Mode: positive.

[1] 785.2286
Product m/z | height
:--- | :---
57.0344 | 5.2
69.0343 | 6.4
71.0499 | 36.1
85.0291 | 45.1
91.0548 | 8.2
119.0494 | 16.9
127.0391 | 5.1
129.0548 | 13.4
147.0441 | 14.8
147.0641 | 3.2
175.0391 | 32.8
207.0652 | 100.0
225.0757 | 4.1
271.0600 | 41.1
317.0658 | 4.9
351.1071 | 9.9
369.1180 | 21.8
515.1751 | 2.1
Composition C38H41O18+; not identified further. Estimated probability 0.99. Collision energy 27.5.
Peak formulas, by exact mass: 57.0344 C3H5O+; 69.0343 C4H5O+; 71.0499 C4H7O+; 85.0291 C4H5O2+; 91.0548 C7H7+; 119.0494 C8H7O+; 127.0391 C6H7O3+; 129.0548 C6H9O3+; 147.0441 C9H7O2+; 175.0391 C10H7O3+; 207.0652 C11H11O4+; 225.0757 C11H13O5+; 271.0600 C15H11O5+; 317.0658 C16H13O7+; 351.1071 C17H19O8+; 369.1180 C17H21O9+

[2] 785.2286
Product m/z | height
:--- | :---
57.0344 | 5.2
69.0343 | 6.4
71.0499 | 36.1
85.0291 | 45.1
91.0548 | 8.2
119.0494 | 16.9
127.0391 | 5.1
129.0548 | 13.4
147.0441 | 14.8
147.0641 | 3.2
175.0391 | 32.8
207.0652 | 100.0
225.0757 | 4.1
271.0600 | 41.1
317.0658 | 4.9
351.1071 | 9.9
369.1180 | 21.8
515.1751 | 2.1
Composition C38H41O18+; not identified further. Estimated probability 0.99. Collision energy 27.5.
Peak formulas, by exact mass: 57.0344 C3H5O+; 69.0343 C4H5O+; 71.0499 C4H7O+; 85.0291 C4H5O2+; 91.0548 C7H7+; 119.0494 C8H7O+; 127.0391 C6H7O3+; 129.0548 C6H9O3+; 147.0441 C9H7O2+; 175.0391 C10H7O3+; 207.0652 C11H11O4+; 225.0757 C11H13O5+; 271.0600 C15H11O5+; 317.0658 C16H13O7+; 351.1071 C17H19O8+; 369.1180 C17H21O9+

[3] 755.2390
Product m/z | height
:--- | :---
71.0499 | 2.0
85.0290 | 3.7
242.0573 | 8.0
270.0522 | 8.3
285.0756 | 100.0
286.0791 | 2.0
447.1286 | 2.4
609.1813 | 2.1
Composition C34H43O19+; not identified further. Class: Flavonoids. Estimated probability 1.00. Collision energy 27.5.
Peak formulas, by exact mass: 285.0756 C16H13O5+

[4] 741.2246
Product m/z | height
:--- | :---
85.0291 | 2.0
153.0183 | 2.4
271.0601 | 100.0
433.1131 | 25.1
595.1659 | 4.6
C33H41O19+; most likely C33H40O19 as [M+H]+. No structure assigned. Estimated probability 0.97. Collision energy 27.5.
Peak formulas, by exact mass: 271.0601 C15H11O5+; 433.1131 C21H21O10+; 595.1659 C27H31O15+

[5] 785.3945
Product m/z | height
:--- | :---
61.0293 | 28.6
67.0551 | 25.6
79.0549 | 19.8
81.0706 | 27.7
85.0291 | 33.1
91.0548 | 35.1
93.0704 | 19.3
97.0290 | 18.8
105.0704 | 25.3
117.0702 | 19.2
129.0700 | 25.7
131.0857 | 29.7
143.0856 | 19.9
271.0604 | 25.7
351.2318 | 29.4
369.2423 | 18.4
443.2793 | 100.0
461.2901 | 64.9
Composition C39H61O16+; not identified further. Estimated probability 0.99. Collision energy 27.5.
Peak formulas, by exact mass: 61.0293 C2H5O2+; 67.0551 C5H7+; 79.0549 C6H7+; 81.0706 C6H9+; 85.0291 C4H5O2+; 91.0548 C7H7+; 93.0704 C7H9+; 97.0290 C5H5O2+; 105.0704 C8H9+; 117.0702 C9H9+; 129.0700 C10H9+; 131.0857 C10H11+; 143.0856 C11H11+; 271.0604 C15H11O5+; 351.2318 C24H31O2+; 369.2423 C24H33O3+; 443.2793 C27H39O5+; 461.2901 C27H41O6+

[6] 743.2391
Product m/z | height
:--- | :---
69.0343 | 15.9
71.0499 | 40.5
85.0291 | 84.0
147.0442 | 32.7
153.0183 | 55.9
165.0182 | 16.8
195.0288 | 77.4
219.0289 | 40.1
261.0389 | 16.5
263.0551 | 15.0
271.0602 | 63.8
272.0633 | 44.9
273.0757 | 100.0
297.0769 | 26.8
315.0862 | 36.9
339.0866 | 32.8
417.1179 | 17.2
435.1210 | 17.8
C33H43O19+; most likely C33H42O19 as [M+H]+. No structure assigned. Class: Flavonoids. Estimated probability 0.99. Collision energy 27.5.
Chance of each structure for C33H42O19 [M+H]+: CC1OC(OC2C(Oc3cc(O)c4c(c3)OC(c3ccc(O)cc3)CC4=O)OC(COC3OC(CO)C(O)C(O)C3O)C(O)C2O)C(O)C(O)C1O (in silico), p=0.09; CC1OC(OCC2OC(Oc3ccc(C4CC(=O)c5c(O)cc(OC6OC(CO)C(O)C(O)C6O)cc5O4)cc3)C(O)C(O)C2O)C(O)C(O)C1O, p=0.06; CC1OC(OCC2OC(Oc3cc(O)c4c(c3)OC(c3ccc(O)cc3)CC4=O)C(OC3OC(CO)C(O)C(O)C3O)C(O)C2O)C(O)C(O)C1O (in silico), p=0.06; not listed, p=0.79
Peak formulas, by exact mass: 69.0343 C4H5O+; 71.0499 C4H7O+; 85.0291 C4H5O2+; 147.0442 C9H7O2+; 153.0183 C7H5O4+; 165.0182 C8H5O4+; 195.0288 C9H7O5+; 219.0289 C11H7O5+; 261.0389 C13H9O6+; 263.0551 C13H11O6+; 271.0602 C15H11O5+; 273.0757 C15H13O5+; 297.0769 C17H13O5+; 315.0862 C17H15O6+; 339.0866 C19H15O6+; 417.1179 C21H21O9+

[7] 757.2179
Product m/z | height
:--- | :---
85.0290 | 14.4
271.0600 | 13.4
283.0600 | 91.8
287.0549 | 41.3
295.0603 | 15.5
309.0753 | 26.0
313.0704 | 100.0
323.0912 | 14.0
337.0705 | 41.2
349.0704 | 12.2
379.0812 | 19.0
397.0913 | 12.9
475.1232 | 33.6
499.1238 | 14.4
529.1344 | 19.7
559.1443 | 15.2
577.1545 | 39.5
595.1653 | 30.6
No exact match. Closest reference: Vitexin 2''-O-beta-D-glucoside, O=c1cc(-c2ccc(O)cc2)oc2c(C3OC(CO)C(O)C(O)C3OC3OC(CO)C(O)C(O)C3O)c(O)cc(O)c12 ([M+H]+ 595.1657), shifted by +162.0528 (+C6H10O5). That gives C33H40O20 ([M+H]+). Suggests a hexose added (glycoside). Treat the relationship as a lead only. Collision energy 27.5.
Peak formulas, by exact mass: 85.0290 C4H5O2+; 271.0600 C15H11O5+; 283.0600 C16H11O5+; 287.0549 C15H11O6+; 295.0603 C17H11O5+; 309.0753 C18H13O5+; 313.0704 C17H13O6+; 323.0912 C19H15O5+; 337.0705 C19H13O6+; 349.0704 C20H13O6+; 379.0812 C21H15O7+; 397.0913 C21H17O8+; 475.1232 C23H23O11+; 499.1238 C25H23O11+; 529.1344 C26H25O12+; 559.1443 C27H27O13+; 577.1545 C27H29O14+; 595.1653 C27H31O15+

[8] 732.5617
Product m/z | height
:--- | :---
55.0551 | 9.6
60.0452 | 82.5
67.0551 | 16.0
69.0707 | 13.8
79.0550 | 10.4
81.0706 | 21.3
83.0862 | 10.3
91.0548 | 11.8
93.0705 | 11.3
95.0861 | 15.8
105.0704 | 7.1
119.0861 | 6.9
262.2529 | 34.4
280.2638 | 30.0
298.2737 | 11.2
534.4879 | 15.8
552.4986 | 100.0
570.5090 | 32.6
C40H78NO10+; most likely C40H77NO10 as [M+H]+. No structure assigned. Class: Sphingolipids. Estimated probability 0.97. Collision energy 27.5.
Peak formulas, by exact mass: 55.0551 C4H7+; 60.0452 C2H6NO+; 67.0551 C5H7+; 69.0707 C5H9+; 79.0550 C6H7+; 81.0706 C6H9+; 83.0862 C6H11+; 91.0548 C7H7+; 93.0705 C7H9+; 95.0861 C7H11+; 105.0704 C8H9+; 119.0861 C9H11+; 262.2529 C18H32N+; 280.2638 C18H34NO+; 298.2737 C18H36NO2+; 534.4879 C34H64NO3+; 552.4986 C34H66NO4+; 570.5090 C34H68NO5+

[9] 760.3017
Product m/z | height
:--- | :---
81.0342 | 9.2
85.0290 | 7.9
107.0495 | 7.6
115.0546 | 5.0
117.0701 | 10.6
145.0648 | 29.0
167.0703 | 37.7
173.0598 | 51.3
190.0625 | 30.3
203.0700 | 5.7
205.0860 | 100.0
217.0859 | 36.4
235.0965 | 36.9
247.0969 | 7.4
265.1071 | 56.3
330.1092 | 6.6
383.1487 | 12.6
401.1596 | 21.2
C34H46O18, seen as [M+NH4]+. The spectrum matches Eleutheroside E, COc1cc(C2OCC3C(c4cc(OC)c(OC5OC(CO)C(O)C(O)C5O)c(OC)c4)OCC23)cc(OC)c1OC1OC(CO)C(O)C(O)C1O (MSI level 2). No standard was run, so an isomer is possible. Belongs to Lignans, neolignans and related compounds > Lignan glycosides. Collision energy 27.5.
Peak formulas, by exact mass: 81.0342 C5H5O+; 85.0290 C4H5O2+; 107.0495 C7H7O+; 115.0546 C9H7+; 117.0701 C9H9+; 145.0648 C10H9O+; 167.0703 C9H11O3+; 173.0598 C11H9O2+; 190.0625 C11H10O3+•; 203.0700 C12H11O3+; 205.0860 C12H13O3+; 217.0859 C13H13O3+; 235.0965 C13H15O4+; 247.0969 C14H15O4+; 265.1071 C14H17O5+; 383.1487 C22H23O6+; 401.1596 C22H25O7+

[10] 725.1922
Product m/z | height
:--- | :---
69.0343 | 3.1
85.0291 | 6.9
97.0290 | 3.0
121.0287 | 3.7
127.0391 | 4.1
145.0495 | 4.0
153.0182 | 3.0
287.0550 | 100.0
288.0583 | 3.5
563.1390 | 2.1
Composition C32H37O19+; not identified further. Class: Flavonoids. Estimated probability 1.00. Collision energy 27.5.
Peak formulas, by exact mass: 85.0291 C4H5O2+; 127.0391 C6H7O3+; 145.0495 C6H9O4+; 287.0550 C15H11O6+

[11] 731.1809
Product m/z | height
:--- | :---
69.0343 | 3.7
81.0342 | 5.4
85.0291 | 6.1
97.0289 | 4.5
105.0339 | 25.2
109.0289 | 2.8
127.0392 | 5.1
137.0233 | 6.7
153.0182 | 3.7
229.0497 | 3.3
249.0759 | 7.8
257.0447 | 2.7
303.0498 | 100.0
Composition C34H35O18+; not identified further. Class: Flavonoids. Estimated probability 1.00. Collision energy 27.5.
Peak formulas, by exact mass: 81.0342 C5H5O+; 85.0291 C4H5O2+; 97.0289 C5H5O2+; 105.0339 C7H5O+; 127.0392 C6H7O3+; 137.0233 C7H5O3+; 249.0759 C13H13O5+; 303.0498 C15H11O7+

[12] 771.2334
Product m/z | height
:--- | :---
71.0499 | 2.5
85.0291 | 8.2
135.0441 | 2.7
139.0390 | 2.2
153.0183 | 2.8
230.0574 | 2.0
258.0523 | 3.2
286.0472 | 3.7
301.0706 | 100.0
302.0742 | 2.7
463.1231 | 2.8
Composition C34H43O20+; not identified further. Class: Flavonoids. Estimated probability 1.00. Collision energy 27.5.
Peak formulas, by exact mass: 85.0291 C4H5O2+; 301.0706 C16H13O6+

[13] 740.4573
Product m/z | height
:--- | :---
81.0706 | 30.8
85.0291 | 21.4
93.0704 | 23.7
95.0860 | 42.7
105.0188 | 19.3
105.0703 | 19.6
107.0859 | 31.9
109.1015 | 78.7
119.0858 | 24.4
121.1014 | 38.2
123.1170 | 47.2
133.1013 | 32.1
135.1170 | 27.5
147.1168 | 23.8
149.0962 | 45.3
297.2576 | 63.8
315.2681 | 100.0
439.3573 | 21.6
C39H66NO12+; most likely C39H62O12 as [M+NH4]+. No structure assigned. Estimated probability 0.95. Collision energy 27.5.
Peak formulas, by exact mass: 81.0706 C6H9+; 85.0291 C4H5O2+; 93.0704 C7H9+; 95.0860 C7H11+; 105.0188 C3H5O4+; 105.0703 C8H9+; 107.0859 C8H11+; 109.1015 C8H13+; 119.0858 C9H11+; 121.1014 C9H13+; 123.1170 C9H15+; 133.1013 C10H13+; 135.1170 C10H15+; 147.1168 C11H15+; 149.0962 C10H13O+; 297.2576 C22H33+; 315.2681 C22H35O+; 439.3573 C30H47O2+

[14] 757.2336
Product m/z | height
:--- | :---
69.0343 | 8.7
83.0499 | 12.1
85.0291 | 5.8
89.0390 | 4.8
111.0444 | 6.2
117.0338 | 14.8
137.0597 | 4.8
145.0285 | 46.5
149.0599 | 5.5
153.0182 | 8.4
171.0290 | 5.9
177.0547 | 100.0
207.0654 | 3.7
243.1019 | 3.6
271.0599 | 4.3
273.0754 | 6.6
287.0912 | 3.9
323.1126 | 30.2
Composition C37H41O17+; not identified further. Estimated probability 0.96. Collision energy 27.5.
Peak formulas, by exact mass: 69.0343 C4H5O+; 83.0499 C5H7O+; 85.0291 C4H5O2+; 89.0390 C7H5+; 111.0444 C6H7O2+; 117.0338 C8H5O+; 137.0597 C8H9O2+; 145.0285 C9H5O2+; 149.0599 C9H9O2+; 153.0182 C7H5O4+; 171.0290 C7H7O5+; 177.0547 C10H9O3+; 271.0599 C15H11O5+; 273.0754 C15H13O5+; 323.1126 C16H19O7+

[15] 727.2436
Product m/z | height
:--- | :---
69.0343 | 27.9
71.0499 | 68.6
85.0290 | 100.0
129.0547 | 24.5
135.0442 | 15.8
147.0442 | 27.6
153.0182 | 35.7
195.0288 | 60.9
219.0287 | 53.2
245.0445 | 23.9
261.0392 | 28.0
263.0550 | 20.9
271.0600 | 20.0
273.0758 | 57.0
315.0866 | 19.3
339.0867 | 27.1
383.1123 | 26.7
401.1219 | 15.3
C33H43O18+; most likely C33H42O18 as [M+H]+. No structure assigned. Class: Flavonoids. Estimated probability 0.93. Collision energy 27.5.
Chance of each structure for C33H42O18 [M+H]+: Naringin 6''-rhamnoside, CC1OC(OCC2OC(Oc3cc(O)c4c(c3)OC(c3ccc(O)cc3)CC4=O)C(OC3OC(C)C(O)C(O)C3O)C(O)C2O)C(O)C(O)C1O, p=0.30; not listed, p=0.70
Peak formulas, by exact mass: 69.0343 C4H5O+; 71.0499 C4H7O+; 85.0290 C4H5O2+; 129.0547 C6H9O3+; 135.0442 C8H7O2+; 147.0442 C9H7O2+; 153.0182 C7H5O4+; 195.0288 C9H7O5+; 219.0287 C11H7O5+; 245.0445 C13H9O5+; 261.0392 C13H9O6+; 263.0550 C13H11O6+; 271.0600 C15H11O5+; 273.0758 C15H13O5+; 315.0866 C17H15O6+; 339.0867 C19H15O6+; 383.1123 C21H19O7+

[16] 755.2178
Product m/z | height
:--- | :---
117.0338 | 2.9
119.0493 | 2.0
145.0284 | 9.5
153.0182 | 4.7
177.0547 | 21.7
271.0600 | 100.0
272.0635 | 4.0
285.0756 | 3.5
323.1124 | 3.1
Composition C37H39O17+; not identified further. Class: Flavonoids. Estimated probability 1.00. Collision energy 27.5.
Peak formulas, by exact mass: 145.0284 C9H5O2+; 153.0182 C7H5O4+; 177.0547 C10H9O3+; 271.0600 C15H11O5+

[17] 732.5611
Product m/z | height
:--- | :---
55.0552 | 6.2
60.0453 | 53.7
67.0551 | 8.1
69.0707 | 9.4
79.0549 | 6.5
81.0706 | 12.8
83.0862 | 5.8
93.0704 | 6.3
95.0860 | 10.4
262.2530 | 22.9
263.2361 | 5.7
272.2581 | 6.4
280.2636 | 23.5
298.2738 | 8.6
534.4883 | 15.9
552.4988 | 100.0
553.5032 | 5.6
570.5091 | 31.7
C40H78NO10+; most likely C40H77NO10 as [M+H]+. No structure assigned. Class: Sphingolipids. Estimated probability 0.97. Collision energy 27.5.
Peak formulas, by exact mass: 55.0552 C4H7+; 60.0453 C2H6NO+; 67.0551 C5H7+; 69.0707 C5H9+; 79.0549 C6H7+; 81.0706 C6H9+; 83.0862 C6H11+; 93.0704 C7H9+; 95.0860 C7H11+; 262.2530 C18H32N+; 272.2581 C16H34NO2+; 280.2636 C18H34NO+; 298.2738 C18H36NO2+; 534.4883 C34H64NO3+; 552.4988 C34H66NO4+; 570.5091 C34H68NO5+

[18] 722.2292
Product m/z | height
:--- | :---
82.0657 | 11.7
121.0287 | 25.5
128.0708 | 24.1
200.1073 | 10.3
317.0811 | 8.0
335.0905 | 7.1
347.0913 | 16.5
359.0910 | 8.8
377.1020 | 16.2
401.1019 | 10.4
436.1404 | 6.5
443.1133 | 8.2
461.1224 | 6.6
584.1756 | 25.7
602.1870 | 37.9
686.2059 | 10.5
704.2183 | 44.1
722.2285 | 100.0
C33H40NO17+; most likely C33H39NO17 as [M+H]+. No structure assigned. Estimated probability 0.92. Collision energy 27.5.
Peak formulas, by exact mass: 82.0657 C5H8N+; 121.0287 C7H5O2+; 128.0708 C6H10NO2+; 200.1073 C13H14NO+; 317.0811 C20H13O4+; 347.0913 C21H15O5+; 359.0910 C22H15O5+; 377.1020 C22H17O6+; 436.1404 C24H22NO7+; 584.1756 C29H30NO12+; 602.1870 C29H32NO13+; 704.2183 C33H38NO16+ (H2O lost); 722.2285 C33H40NO17+ precursor

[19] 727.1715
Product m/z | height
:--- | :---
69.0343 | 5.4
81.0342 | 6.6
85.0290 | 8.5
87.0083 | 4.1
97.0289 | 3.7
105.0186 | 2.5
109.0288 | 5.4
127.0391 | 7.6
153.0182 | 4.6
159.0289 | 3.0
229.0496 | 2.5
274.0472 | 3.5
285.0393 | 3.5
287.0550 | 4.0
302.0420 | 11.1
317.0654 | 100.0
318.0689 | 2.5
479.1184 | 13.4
C31H35O20+; most likely C31H34O20 as [M+H]+. No structure assigned. Class: Flavonoids. Estimated probability 0.98. Collision energy 27.5.
Peak formulas, by exact mass: 69.0343 C4H5O+; 81.0342 C5H5O+; 85.0290 C4H5O2+; 87.0083 C3H3O3+; 109.0288 C6H5O2+; 127.0391 C6H7O3+; 153.0182 C7H5O4+; 287.0550 C15H11O6+; 302.0420 C15H10O7+•; 317.0654 C16H13O7+; 479.1184 C22H23O12+

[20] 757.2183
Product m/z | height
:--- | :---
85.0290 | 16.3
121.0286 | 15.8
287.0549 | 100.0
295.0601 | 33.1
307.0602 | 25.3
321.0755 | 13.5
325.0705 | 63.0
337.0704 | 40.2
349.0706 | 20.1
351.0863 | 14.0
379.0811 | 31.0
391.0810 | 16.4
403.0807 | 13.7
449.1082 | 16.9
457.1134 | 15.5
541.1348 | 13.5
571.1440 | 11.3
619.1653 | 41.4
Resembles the [M+H]+ spectrum of Vicenin 2 (O=c1cc(-c2ccc(O)cc2)oc2c(C3OC(CO)C(O)C(O)C3O)c(O)c(C3OC(CO)C(O)C(O)C3O)c(O)c12, m/z 595.1657); the precursor differs by +C6H10O5. That gives C33H40O20 ([M+H]+). The link is tentative. Collision energy 27.5.
Peak formulas, by exact mass: 85.0290 C4H5O2+; 121.0286 C7H5O2+; 287.0549 C15H11O6+; 295.0601 C17H11O5+; 307.0602 C18H11O5+; 321.0755 C19H13O5+; 325.0705 C18H13O6+; 337.0704 C19H13O6+; 349.0706 C20H13O6+; 351.0863 C20H15O6+; 379.0811 C21H15O7+; 391.0810 C22H15O7+; 403.0807 C23H15O7+; 449.1082 C21H21O11+; 457.1134 C23H21O10+; 619.1653 C29H31O15+

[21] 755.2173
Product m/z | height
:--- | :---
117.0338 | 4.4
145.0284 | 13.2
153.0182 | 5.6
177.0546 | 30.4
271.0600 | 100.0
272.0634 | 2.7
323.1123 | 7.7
Composition C37H39O17+; not identified further. Class: Flavonoids. Estimated probability 1.00. Collision energy 27.5.
Peak formulas, by exact mass: 117.0338 C8H5O+; 145.0284 C9H5O2+; 153.0182 C7H5O4+; 177.0546 C10H9O3+; 271.0600 C15H11O5+; 323.1123 C16H19O7+

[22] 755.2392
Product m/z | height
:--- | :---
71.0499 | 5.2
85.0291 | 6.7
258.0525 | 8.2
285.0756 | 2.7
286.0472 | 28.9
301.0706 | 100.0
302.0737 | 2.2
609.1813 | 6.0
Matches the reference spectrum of Oxytroflavoside G. Formula C34H42O19, ion [M+H]+, structure COc1cc(O)c2c(=O)c(OC3OC(COC4OC(C)C(O)C(O)C4O)C(O)C(O)C3OC3OC(C)C(O)C(O)C3O)c(-c3ccc(O)cc3)oc2c1. The isomer Catharticin (COc1cc(O)c2c(=O)c(OC3OC(COC4OC(C)C(O)C(OC5OC(C)C(O)C(O)C5O)C4O)C(O)C(O)C3O)c(-c3ccc(O)cc3)oc2c1) fits about as well. Compound class: Phenylpropanoids and polyketides / Flavonoids. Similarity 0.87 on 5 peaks. Collision energy 27.5.
Peak formulas, by exact mass: 71.0499 C4H7O+; 85.0291 C4H5O2+; 286.0472 C15H10O6+•; 301.0706 C16H13O6+

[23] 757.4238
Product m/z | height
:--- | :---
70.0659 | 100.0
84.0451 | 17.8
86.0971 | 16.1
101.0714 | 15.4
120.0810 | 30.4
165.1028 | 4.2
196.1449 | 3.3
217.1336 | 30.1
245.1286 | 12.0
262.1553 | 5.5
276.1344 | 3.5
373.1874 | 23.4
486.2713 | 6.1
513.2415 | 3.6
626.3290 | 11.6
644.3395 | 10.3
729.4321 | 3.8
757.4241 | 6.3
C37H57N8O9+; most likely C37H56N8O9 as [M+H]+. No structure assigned. Class: Carboxylic acids and derivatives. Estimated probability 0.97. Collision energy 27.5.
Chance of each structure for C37H56N8O9 [M+H]+: CCC(C)C1NC(=O)C(CCC(N)=O)NC(=O)C(Cc2ccccc2)NC(=O)C2CCCN2C(=O)C(C(C)CC)NC(=O)C(C)NC(=O)C(CO)NC1=O (in silico), p=0.13; not listed, p=0.87
Peak formulas, by exact mass: 70.0659 C4H8N+; 84.0451 C4H6NO+; 86.0971 C5H12N+; 101.0714 C4H9N2O+; 120.0810 C8H10N+; 165.1028 C9H13N2O+; 217.1336 C13H17N2O+; 245.1286 C14H17N2O2+; 262.1553 C14H20N3O2+; 373.1874 C19H25N4O4+; 626.3290 C31H44N7O7+; 644.3395 C31H46N7O8+; 757.4241 C37H57N8O9+ precursor

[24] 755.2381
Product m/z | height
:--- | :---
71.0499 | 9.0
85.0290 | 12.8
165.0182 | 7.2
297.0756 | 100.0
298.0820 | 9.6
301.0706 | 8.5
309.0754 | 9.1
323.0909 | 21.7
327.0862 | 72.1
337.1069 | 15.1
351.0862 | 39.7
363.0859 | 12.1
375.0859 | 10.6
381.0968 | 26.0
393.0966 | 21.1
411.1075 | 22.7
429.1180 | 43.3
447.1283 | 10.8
C34H43O19+; most likely C34H42O19 as [M+H]+. No structure assigned. Class: Flavonoids. Estimated probability 0.99. Collision energy 27.5.
Peak formulas, by exact mass: 71.0499 C4H7O+; 85.0290 C4H5O2+; 165.0182 C8H5O4+; 297.0756 C17H13O5+; 301.0706 C16H13O6+; 309.0754 C18H13O5+; 323.0909 C19H15O5+; 327.0862 C18H15O6+; 337.1069 C20H17O5+; 351.0862 C20H15O6+; 363.0859 C21H15O6+; 375.0859 C22H15O6+; 381.0968 C21H17O7+; 393.0966 C22H17O7+; 411.1075 C22H19O8+; 429.1180 C22H21O9+; 447.1283 C22H23O10+

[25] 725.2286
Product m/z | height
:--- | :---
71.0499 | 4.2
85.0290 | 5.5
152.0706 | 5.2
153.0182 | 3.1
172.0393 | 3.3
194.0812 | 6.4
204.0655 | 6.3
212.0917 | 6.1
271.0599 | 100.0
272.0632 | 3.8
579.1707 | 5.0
C33H40O18, seen as [M+H]+. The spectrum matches Ligustroflavone, CC1OC(OCC2OC(Oc3cc(O)c4c(=O)cc(-c5ccc(O)cc5)oc4c3)C(OC3OC(C)C(O)C(O)C3O)C(O)C2O)C(O)C(O)C1O (MSI level 2). Stereochemistry is not determined. Belongs to Phenylpropanoids and polyketides / Flavonoids. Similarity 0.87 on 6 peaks. Collision energy 27.5.
Peak formulas, by exact mass: 71.0499 C4H7O+; 85.0290 C4H5O2+; 153.0182 C7H5O4+; 271.0599 C15H11O5+; 579.1707 C27H31O14+

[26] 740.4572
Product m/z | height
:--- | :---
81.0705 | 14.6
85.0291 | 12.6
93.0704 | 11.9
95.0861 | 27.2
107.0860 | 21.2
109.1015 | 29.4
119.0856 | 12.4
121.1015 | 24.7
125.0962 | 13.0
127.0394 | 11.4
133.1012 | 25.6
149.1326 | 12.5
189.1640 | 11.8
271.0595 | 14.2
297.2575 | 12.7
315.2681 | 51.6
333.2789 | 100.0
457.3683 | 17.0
C39H66NO12+; most likely C39H62O12 as [M+NH4]+. No structure assigned. Estimated probability 0.96. Collision energy 27.5.
Peak formulas, by exact mass: 81.0705 C6H9+; 85.0291 C4H5O2+; 93.0704 C7H9+; 95.0861 C7H11+; 107.0860 C8H11+; 109.1015 C8H13+; 119.0856 C9H11+; 121.1015 C9H13+; 125.0962 C8H13O+; 127.0394 C6H7O3+; 133.1012 C10H13+; 149.1326 C11H17+; 189.1640 C14H21+; 271.0595 C15H11O5+; 297.2575 C22H33+; 315.2681 C22H35O+; 333.2789 C22H37O2+; 457.3683 C30H49O3+

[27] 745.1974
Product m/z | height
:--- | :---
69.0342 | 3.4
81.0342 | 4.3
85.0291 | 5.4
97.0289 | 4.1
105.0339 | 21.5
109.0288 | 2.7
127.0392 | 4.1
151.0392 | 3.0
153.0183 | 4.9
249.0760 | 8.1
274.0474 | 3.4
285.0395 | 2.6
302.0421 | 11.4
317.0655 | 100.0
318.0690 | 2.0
Composition C35H37O18+; not identified further. Class: Flavonoids. Estimated probability 0.99. Collision energy 27.5.
Peak formulas, by exact mass: 81.0342 C5H5O+; 85.0291 C4H5O2+; 97.0289 C5H5O2+; 105.0339 C7H5O+; 127.0392 C6H7O3+; 153.0183 C7H5O4+; 249.0760 C13H13O5+; 302.0421 C15H10O7+•; 317.0655 C16H13O7+

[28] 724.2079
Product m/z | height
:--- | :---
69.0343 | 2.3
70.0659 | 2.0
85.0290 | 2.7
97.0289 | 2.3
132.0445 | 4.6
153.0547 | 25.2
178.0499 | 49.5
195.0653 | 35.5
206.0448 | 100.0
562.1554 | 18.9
Formula only (level 4): ion C32H38NO18+; adduct uncertain. Collision energy 27.5.
Peak formulas, by exact mass: 153.0547 C8H9O3+; 178.0499 C9H8NO3+; 195.0653 C10H11O4+; 206.0448 C10H8NO4+; 562.1554 C26H28NO13+

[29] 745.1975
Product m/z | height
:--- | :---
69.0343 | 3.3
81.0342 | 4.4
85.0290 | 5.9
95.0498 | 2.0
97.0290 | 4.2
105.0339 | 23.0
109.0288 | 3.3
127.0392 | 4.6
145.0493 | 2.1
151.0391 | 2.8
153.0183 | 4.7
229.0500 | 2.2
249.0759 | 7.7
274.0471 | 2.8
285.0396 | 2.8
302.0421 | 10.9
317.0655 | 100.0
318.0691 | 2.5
Composition C35H37O18+; not identified further. Class: Flavonoids. Estimated probability 0.99. Collision energy 27.5.
Peak formulas, by exact mass: 81.0342 C5H5O+; 85.0290 C4H5O2+; 97.0290 C5H5O2+; 105.0339 C7H5O+; 127.0392 C6H7O3+; 153.0183 C7H5O4+; 249.0759 C13H13O5+; 302.0421 C15H10O7+•; 317.0655 C16H13O7+

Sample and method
Organism listed for the study: Citrus trifoliata
Mass spectrometer: Q Exactive
Dataset: Reference metabolome of Citrus trifoliata, several tissues, redundant spectra removed
